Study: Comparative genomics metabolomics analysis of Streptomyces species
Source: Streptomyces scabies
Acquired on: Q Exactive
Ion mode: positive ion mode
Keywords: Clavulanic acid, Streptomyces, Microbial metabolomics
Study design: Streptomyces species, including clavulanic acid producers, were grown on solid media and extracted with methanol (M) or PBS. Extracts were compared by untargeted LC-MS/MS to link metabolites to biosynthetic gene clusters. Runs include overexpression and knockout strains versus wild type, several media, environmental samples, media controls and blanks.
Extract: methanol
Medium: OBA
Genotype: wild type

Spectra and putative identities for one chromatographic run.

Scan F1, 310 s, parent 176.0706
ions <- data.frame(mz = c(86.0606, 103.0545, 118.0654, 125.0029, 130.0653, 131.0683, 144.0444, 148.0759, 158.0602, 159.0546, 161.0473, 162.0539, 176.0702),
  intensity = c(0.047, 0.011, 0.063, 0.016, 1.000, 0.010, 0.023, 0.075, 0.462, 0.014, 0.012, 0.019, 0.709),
  annotation = c(NA, NA, "C8H8N+ loss of C2H2O2", NA, "C9H8N+ loss of CH2O2", NA, NA, "C9H10NO+ loss of CO", "C10H8NO+ loss of H2O", NA, NA, NA, "C10H10NO2+ precursor"))
Annotation: Ion C10H10NO2+, likely [M+H]+ of C10H9NO2; structure open.

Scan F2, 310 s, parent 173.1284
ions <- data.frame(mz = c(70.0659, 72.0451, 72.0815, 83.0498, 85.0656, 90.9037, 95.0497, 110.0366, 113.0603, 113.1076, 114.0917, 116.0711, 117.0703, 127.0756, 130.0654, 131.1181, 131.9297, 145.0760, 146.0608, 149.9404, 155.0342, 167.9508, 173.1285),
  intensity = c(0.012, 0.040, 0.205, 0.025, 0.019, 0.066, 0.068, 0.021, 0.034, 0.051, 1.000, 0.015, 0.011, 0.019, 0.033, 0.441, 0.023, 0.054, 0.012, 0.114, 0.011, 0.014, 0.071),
  annotation = c(NA, "C3H6NO+", "C4H10N+", NA, NA, NA, NA, NA, NA, "C6H13N2+ loss of C2H4O2", "C6H12NO+ from *CCCCNC(C)=O", NA, NA, NA, NA, "C6H15N2O+ loss of C2H2O", NA, NA, NA, NA, NA, NA, "C8H17N2O2+ precursor"))
Annotation: Neutral formula C8H16N2O2 ([M+H]+); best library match N-(4-acetamidobutyl)acetamide, SMILES CC(=O)NCCCCNC(C)=O. (Organic acids and derivatives > Carboxylic acids and derivatives)

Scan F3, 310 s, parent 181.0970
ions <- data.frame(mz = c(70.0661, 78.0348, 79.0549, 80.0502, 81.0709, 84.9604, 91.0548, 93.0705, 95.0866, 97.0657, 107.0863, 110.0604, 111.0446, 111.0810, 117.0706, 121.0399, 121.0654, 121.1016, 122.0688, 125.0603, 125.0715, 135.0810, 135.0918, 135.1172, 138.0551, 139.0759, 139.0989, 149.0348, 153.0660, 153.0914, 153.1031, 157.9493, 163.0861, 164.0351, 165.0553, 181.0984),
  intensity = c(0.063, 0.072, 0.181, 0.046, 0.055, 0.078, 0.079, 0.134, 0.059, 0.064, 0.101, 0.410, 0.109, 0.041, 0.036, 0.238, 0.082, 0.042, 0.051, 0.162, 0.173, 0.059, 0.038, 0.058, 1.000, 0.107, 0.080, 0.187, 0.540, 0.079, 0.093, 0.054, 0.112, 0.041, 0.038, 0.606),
  annotation = c("C4H8N+", "C5H4N+", "C6H7+", "C5H6N+", "C6H9+", NA, "C7H7+ loss of C2H6N2O2", "C7H9+ loss of C2H4N2O2", "C7H11+ loss of C2H2N2O2", "C6H9O+ loss of C3H4N2O", "C8H11+ loss of CH2N2O2", "C6H8NO+ loss of C3H5NO", "C6H7O2+ loss of C3H6N2", "C7H11O+ loss of C2H2N2O", NA, "C6H5N2O+ loss of C3H8O", "C8H9O+ loss of CH4N2O", NA, NA, "C7H9O2+ loss of C2H4N2", "C6H9N2O+ loss of C3H4O", NA, NA, NA, "C7H8NO2+ loss of C2H5N", "C8H11O2+ loss of CH2N2", NA, NA, "C7H9N2O2+ loss of C2H4", NA, "C8H13N2O+ loss of CO", NA, "C9H11N2O+ loss of H2O", NA, NA, "C9H13N2O2+ precursor"))
Annotation: The ion is C9H13N2O2+.

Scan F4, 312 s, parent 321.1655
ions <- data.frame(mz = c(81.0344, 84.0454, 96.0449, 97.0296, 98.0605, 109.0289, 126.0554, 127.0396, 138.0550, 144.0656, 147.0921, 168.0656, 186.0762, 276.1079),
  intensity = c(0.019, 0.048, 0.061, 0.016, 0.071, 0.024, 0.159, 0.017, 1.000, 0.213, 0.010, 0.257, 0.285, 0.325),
  annotation = c(NA, "C4H6NO+", "C5H6NO+", NA, "C5H8NO+", NA, "C6H8NO2+", NA, "C7H8NO2+", "C6H10NO3+", NA, "C8H10NO3+", "C8H12NO4+", "C11H18NO7+ loss of C2H7N"))
Annotation: The ion is C13H25N2O7+. Class: Organooxygen compounds.

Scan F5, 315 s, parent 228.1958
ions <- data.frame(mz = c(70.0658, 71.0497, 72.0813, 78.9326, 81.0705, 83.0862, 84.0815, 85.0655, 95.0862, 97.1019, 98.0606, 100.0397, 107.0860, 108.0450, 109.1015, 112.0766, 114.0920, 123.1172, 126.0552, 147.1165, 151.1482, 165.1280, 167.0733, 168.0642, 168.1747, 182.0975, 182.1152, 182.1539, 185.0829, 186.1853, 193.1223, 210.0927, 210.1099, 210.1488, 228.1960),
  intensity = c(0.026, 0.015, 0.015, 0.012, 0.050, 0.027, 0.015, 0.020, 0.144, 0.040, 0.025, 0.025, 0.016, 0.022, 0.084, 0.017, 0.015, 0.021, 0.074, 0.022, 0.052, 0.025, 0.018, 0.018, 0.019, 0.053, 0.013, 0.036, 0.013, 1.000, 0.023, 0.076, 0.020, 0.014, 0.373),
  annotation = c(NA, NA, NA, NA, "C6H9+", NA, NA, NA, "C7H11+", "C7H13+", NA, NA, NA, NA, "C8H13+", NA, NA, NA, NA, NA, "C11H19+ loss of C2H7NO2", NA, NA, NA, NA, NA, NA, NA, NA, "C11H24NO+ loss of C2H2O", NA, NA, NA, NA, "C13H26NO2+ precursor"))
Annotation: Ion C13H26NO2+, likely [M+H]+ of C13H25NO2; structure open.
Chance of each structure for C13H25NO2 [M+H]+: N-(9-methyl-8-oxodecyl)acetamide, CC(=O)NCCCCCCCC(=O)C(C)C 14%; N-(10-oxoundecyl)acetamide, CC(=O)CCCCCCCCCNC(C)=O 13%; CCCC(O)CC1CCCC(CC(C)=O)N1 12%; N-(8-oxoundecyl)acetamide, CCCC(=O)CCCCCCCNC(C)=O 4%; none of these 57%

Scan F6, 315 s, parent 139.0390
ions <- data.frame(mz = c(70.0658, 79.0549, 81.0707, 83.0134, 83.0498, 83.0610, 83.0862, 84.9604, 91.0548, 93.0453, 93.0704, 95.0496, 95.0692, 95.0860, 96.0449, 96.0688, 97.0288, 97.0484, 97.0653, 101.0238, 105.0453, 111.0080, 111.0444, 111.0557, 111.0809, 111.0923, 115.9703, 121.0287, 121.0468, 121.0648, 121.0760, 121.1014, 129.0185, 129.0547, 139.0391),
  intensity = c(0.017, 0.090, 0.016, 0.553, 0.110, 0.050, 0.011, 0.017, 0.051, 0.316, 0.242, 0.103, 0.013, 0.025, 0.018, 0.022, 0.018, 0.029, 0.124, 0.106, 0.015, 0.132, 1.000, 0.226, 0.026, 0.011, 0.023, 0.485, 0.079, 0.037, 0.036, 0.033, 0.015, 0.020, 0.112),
  annotation = c(NA, NA, NA, "C4H3O2+ loss of C3H4O", "C5H7O+ loss of C2O2", NA, NA, NA, NA, NA, NA, NA, NA, NA, NA, NA, NA, NA, NA, "C4H5O3+ loss of C3H2", NA, "C5H3O3+ loss of C2H4", "C6H7O2+ loss of CO", NA, NA, NA, NA, "C7H5O2+ loss of H2O", NA, NA, NA, NA, NA, NA, "C7H7O3+ precursor"))
Annotation: The ion is C7H7O3+.

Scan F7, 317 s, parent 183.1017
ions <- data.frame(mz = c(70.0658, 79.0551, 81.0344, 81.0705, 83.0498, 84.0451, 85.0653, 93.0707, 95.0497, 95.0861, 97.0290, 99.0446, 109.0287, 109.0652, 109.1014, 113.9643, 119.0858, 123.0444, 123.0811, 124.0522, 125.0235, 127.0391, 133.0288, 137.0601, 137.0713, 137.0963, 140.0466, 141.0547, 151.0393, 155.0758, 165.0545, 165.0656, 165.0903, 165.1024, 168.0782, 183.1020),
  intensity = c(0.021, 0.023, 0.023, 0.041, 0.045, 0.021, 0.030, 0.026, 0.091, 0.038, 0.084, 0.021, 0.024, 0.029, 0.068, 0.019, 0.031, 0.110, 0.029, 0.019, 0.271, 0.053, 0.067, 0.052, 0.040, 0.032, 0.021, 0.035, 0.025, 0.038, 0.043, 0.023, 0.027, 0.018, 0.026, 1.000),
  annotation = c(NA, "C6H7+", "C5H5O+", "C6H9+", "C5H7O+", NA, "C5H9O+ loss of C5H6O2", "C7H9+ loss of C3H6O3", "C6H7O+ loss of C4H8O2", "C7H11+ loss of C3H4O3", "C5H5O2+ loss of C5H10O", "C5H7O2+ loss of C5H8O", "C6H5O2+ loss of C4H10O", "C7H9O+ loss of C3H6O2", "C8H13+ loss of C2H2O3", NA, "C9H11+ loss of CH2O2 + H2O", "C7H7O2+ loss of C3H8O", "C8H11O+ loss of C2H4O2", NA, "C6H5O3+ loss of C4H10", "C6H7O3+ loss of C4H8", NA, "C8H9O2+ loss of C2H6O", NA, "C9H13O+ loss of CH2O2", NA, "C7H9O3+ loss of C3H6", NA, NA, NA, NA, NA, NA, NA, "C10H15O3+ precursor"))
Annotation: Ion C10H15O3+, likely [M+H]+ of C10H14O3; structure open.

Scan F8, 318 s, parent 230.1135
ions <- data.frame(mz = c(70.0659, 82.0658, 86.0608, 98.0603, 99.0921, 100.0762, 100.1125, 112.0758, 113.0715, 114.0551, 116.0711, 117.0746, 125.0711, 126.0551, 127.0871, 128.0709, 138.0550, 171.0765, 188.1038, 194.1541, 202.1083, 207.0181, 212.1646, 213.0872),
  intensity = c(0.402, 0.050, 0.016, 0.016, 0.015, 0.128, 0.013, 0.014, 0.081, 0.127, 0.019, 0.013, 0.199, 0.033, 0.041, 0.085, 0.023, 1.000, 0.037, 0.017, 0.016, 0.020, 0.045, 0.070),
  annotation = c("C4H8N+", "C5H8N+", NA, NA, NA, "C5H10NO+", NA, NA, "C5H9N2O+", "C5H8NO2+", NA, NA, "C6H9N2O+", NA, "C6H11N2O+", "C6H10NO2+", NA, "C7H11N2O3+ loss of C2H5NO", NA, NA, NA, NA, NA, "C9H13N2O4+ loss of NH3"))
Annotation: The ion is C9H16N3O4+. Class: Carboxylic acids and derivatives.
